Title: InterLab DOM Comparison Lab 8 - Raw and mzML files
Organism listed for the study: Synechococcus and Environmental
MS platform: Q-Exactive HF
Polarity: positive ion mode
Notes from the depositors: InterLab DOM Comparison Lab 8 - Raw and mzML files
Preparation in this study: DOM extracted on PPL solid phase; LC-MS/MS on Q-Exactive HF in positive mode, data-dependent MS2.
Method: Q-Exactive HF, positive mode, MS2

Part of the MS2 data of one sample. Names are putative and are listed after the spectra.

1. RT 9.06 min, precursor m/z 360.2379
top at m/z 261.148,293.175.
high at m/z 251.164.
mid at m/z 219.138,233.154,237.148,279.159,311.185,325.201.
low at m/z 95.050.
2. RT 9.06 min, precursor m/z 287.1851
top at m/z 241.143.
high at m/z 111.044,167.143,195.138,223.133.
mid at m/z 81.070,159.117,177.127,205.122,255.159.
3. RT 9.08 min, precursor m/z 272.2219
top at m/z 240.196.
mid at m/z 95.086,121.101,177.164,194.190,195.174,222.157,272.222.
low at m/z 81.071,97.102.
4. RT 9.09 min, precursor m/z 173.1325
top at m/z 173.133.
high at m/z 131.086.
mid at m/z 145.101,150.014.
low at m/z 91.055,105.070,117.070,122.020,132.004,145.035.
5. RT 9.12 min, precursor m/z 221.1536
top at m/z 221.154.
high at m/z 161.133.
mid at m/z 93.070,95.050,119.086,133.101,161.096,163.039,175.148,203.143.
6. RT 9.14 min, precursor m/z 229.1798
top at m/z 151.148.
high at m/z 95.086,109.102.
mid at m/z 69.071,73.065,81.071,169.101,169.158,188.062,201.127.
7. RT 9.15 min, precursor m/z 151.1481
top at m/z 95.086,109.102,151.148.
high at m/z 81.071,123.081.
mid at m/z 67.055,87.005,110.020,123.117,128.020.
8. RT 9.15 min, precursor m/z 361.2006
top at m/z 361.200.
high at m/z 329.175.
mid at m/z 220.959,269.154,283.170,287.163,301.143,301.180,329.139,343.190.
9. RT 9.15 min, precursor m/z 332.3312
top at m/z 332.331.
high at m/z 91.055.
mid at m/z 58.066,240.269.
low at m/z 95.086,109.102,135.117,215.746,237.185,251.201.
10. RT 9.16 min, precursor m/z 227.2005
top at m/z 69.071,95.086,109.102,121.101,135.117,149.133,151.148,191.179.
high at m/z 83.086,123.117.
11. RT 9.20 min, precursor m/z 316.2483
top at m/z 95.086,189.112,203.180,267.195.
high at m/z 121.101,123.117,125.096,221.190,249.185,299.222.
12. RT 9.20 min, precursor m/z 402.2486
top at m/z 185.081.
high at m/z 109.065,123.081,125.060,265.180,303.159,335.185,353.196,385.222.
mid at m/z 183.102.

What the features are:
1 (360.2379): C18H34NO6+; most likely C18H30O6 as [M+NH4]+. No structure assigned. Confidence 1.00.
Peak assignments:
- 325.201 C18H29O5+ (loss of H2O + NH3)
- 311.185 C17H27O5+ (loss of CH7NO)
- 293.175 C17H25O4+ (loss of CH9NO2)
- 279.159 C16H23O4+ (loss of C2H11NO2)
- 261.148 C16H21O3+ (loss of C2H13NO3)
- 251.164 C15H23O3+
- 233.154 C15H21O2+
- 95.050 C6H7O+
2 (287.1851): C15H27O5+; most likely C15H26O5 as [M+H]+. No structure assigned. Confidence 0.99.
Peak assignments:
- 255.159 C14H23O4+ (loss of CH4O)
- 241.143 C13H21O4+ (loss of C2H6O)
- 223.133 C13H19O3+ (loss of C2H8O2)
- 205.122 C13H17O2+ (loss of C2H10O3)
- 195.138 C12H19O2+ (loss of C3H8O3)
- 177.127 C12H17O+
- 167.143 C11H19O+
- 159.117 C12H15+
- 111.044 C6H7O2+
- 81.070 C6H9+
3 (272.2219): C15H30NO3+; most likely C15H29NO3 as [M+H]+. No structure assigned. Confidence 0.98.
Peak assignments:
- 272.222 precursor
- 240.196 C14H26NO2+ (loss of CH4O)
- 195.174 C13H23O+ (loss of C2H7NO2)
- 194.190 C13H24N+ (loss of C2H6O3)
- 177.164 C13H21+ (loss of C2H9NO3)
- 121.101 C9H13+
- 97.102 C7H13+
- 95.086 C7H11+
- 81.071 C6H9+
4 (173.1325): The ion is C13H17+. Confidence 0.99.
Peak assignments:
- 173.133 precursor
- 145.101 C11H13+ (loss of C2H4)
- 131.086 C10H11+ (loss of C3H6)
- 117.070 C9H9+ (loss of C4H8)
- 105.070 C8H9+ (loss of C5H8)
- 91.055 C7H7+ (loss of C6H10)
5 (221.1536): The ion is C14H21O2+.
Peak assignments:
- 221.154 precursor
- 203.143 C14H19O+ (loss of H2O)
- 175.148 C13H19+ (loss of CH2O2)
- 161.133 C12H17+ (loss of C2H4O2)
- 161.096 C11H13O+ (loss of C3H8O)
- 133.101 C10H13+ (loss of C4H8O2)
- 119.086 C9H11+
- 95.050 C6H7O+
- 93.070 C7H9+
6 (229.1798): C13H25O3+; most likely C13H24O3 as [M+H]+. No structure assigned. Confidence 0.92.
Peak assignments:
- 169.158 C11H21O+ (loss of C2H4O2)
- 151.148 C11H19+ (loss of C2H6O3)
- 109.102 C8H13+
- 95.086 C7H11+
- 81.071 C6H9+
- 73.065 C4H9O+
- 69.071 C5H9+
7 (151.1481): The ion is C11H19+.
Peak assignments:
- 151.148 precursor
- 123.117 C9H15+ (loss of C2H4)
- 109.102 C8H13+ (loss of C3H6)
- 95.086 C7H11+ (loss of C4H8)
- 81.071 C6H9+ (loss of C5H10)
- 67.055 C5H7+ (loss of C6H12)
8 (361.2006): The ion is C21H29O5+.
Peak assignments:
- 361.200 precursor
- 343.190 C21H27O4+ (loss of H2O)
- 329.175 C20H25O4+ (loss of CH4O)
- 301.180 C19H25O3+ (loss of C2H4O2)
- 301.143 C18H21O4+ (loss of C3H8O)
- 283.170 C19H23O2+ (loss of C2H6O3)
- 269.154 C18H21O2+ (loss of C3H8O3)
9 (332.3312): [M]+ of C23H42N: Benzyl-dimethyl-tetradecylammonium, CCCCCCCCCCCCCC[N+](C)(C)Cc1ccccc1, or an isomer much like it. Confidence 0.92.
Structure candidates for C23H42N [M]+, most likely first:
- Benzyl-dimethyl-tetradecylammonium, CCCCCCCCCCCCCC[N+](C)(C)Cc1ccccc1 (0.92)
- something else (0.08)
Peak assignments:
- 332.331 precursor
- 240.269 C16H34N+ (loss of C7H8)
- 135.117 C10H15+
- 109.102 C8H13+
- 95.086 C7H11+
- 91.055 C7H7+
- 58.066 C3H8N+
10 (227.2005): C14H27O2+; most likely C14H26O2 as [M+H]+. No structure assigned.
Peak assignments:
- 191.179 C14H23+ (loss of 2 H2O)
- 151.148 C11H19+ (loss of C3H8O2)
- 149.133 C11H17+ (loss of C3H10O2)
- 123.117 C9H15+
- 121.101 C9H13+
- 109.102 C8H13+
- 95.086 C7H11+
- 83.086 C6H11+
- 69.071 C5H9+
11 (316.2483): The ion is C17H34NO4+. Confidence 1.00.
Peak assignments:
- 299.222 C17H31O4+ (loss of NH3)
- 267.195 C16H27O3+ (loss of CH7NO)
- 249.185 C16H25O2+ (loss of CH9NO2)
- 221.190 C15H25O+ (loss of C2H9NO3)
- 203.180 C15H23+
- 189.112 C9H17O4+
- 125.096 C8H13O+
- 123.117 C9H15+
- 121.101 C9H13+
- 95.086 C7H11+
12 (402.2486): C20H36NO7+; most likely C20H32O7 as [M+NH4]+. No structure assigned. Confidence 0.98.
Peak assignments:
- 385.222 C20H33O7+ (loss of NH3)
- 353.196 C19H29O6+ (loss of CH7NO)
- 335.185 C19H27O5+ (loss of CH9NO2)
- 303.159 C18H23O4+ (loss of C2H13NO3)
- 265.180 C16H25O3+
- 185.081 C9H13O4+
- 183.102 C10H15O3+
- 125.060 C7H9O2+
- 123.081 C8H11O+
- 109.065 C7H9O+
